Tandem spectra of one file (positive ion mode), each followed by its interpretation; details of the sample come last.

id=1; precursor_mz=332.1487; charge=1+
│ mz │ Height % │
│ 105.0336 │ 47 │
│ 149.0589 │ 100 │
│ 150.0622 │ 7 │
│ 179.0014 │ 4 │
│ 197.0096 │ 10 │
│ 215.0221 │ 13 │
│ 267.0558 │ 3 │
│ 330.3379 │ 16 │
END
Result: Best structure, with high confidence: Diethylene glycol dibenzoate, O=C(OCCOCCOC(=O)c1ccccc1)c1ccccc1 (C18H18O5, [M+NH4]+). Class: Benzene and substituted derivatives. (p = 0.94). RT = 6.8 min.
Structure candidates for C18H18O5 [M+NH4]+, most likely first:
Diethylene glycol dibenzoate, O=C(OCCOCCOC(=O)c1ccccc1)c1ccccc1: 0.94
none of these: 0.06
Assigned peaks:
105.0336 C7H5O+ benzoyl
149.0589 C9H9O2+ (piece *CCOC(=O)c1ccccc1)

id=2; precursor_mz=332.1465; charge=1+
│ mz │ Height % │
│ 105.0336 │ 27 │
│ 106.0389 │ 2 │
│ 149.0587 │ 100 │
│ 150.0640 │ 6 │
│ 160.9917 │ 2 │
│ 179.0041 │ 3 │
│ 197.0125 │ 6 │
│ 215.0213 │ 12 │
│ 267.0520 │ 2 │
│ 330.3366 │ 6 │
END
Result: [M+NH4]+ of C18H18O5: Diethylene glycol dibenzoate, O=C(OCCOCCOC(=O)c1ccccc1)c1ccccc1, or an isomer much like it. Class: Benzene and substituted derivatives. (p = 0.93). RT = 6.8 min.
Structure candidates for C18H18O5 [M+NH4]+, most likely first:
Diethylene glycol dibenzoate, O=C(OCCOCCOC(=O)c1ccccc1)c1ccccc1: 0.42
none of these: 0.58
Assigned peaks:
105.0336 C7H5O+
149.0587 C9H9O2+ (C9H13NO3 lost)

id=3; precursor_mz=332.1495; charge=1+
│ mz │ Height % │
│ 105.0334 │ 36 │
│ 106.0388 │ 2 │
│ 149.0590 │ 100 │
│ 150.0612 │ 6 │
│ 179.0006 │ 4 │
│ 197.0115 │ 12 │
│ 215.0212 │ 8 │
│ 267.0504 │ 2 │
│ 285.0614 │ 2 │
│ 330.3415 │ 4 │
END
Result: Best structure, with high confidence: Diethylene glycol dibenzoate, O=C(OCCOCCOC(=O)c1ccccc1)c1ccccc1 (C18H18O5, [M+NH4]+). Class: Benzene and substituted derivatives. (p = 0.95). RT = 6.8 min.
Structure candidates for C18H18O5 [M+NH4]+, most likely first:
Diethylene glycol dibenzoate, O=C(OCCOCCOC(=O)c1ccccc1)c1ccccc1: 0.95
none of these: 0.05
Assigned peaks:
105.0334 C7H5O+ benzoyl
149.0590 C9H9O2+ (piece *CCOC(=O)c1ccccc1)

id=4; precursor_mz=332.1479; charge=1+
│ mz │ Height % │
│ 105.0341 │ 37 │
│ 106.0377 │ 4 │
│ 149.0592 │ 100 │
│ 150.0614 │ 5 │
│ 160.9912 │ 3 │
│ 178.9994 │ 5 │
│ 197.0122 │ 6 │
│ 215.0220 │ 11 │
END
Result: Best structure, with high confidence: Diethylene glycol dibenzoate, O=C(OCCOCCOC(=O)c1ccccc1)c1ccccc1 (C18H18O5, [M+NH4]+). Class: Benzene and substituted derivatives. (p = 0.96). RT = 6.9 min.
Structure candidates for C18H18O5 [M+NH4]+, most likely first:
Diethylene glycol dibenzoate, O=C(OCCOCCOC(=O)c1ccccc1)c1ccccc1: 0.96
none of these: 0.04
Assigned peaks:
105.0341 C7H5O+ benzoyl
149.0592 C9H9O2+ (piece *CCOC(=O)c1ccccc1)

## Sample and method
Acquired on: maXis
Run type: blank
Method: C18 RP-UPLC maXis Impact positive mode
Accession: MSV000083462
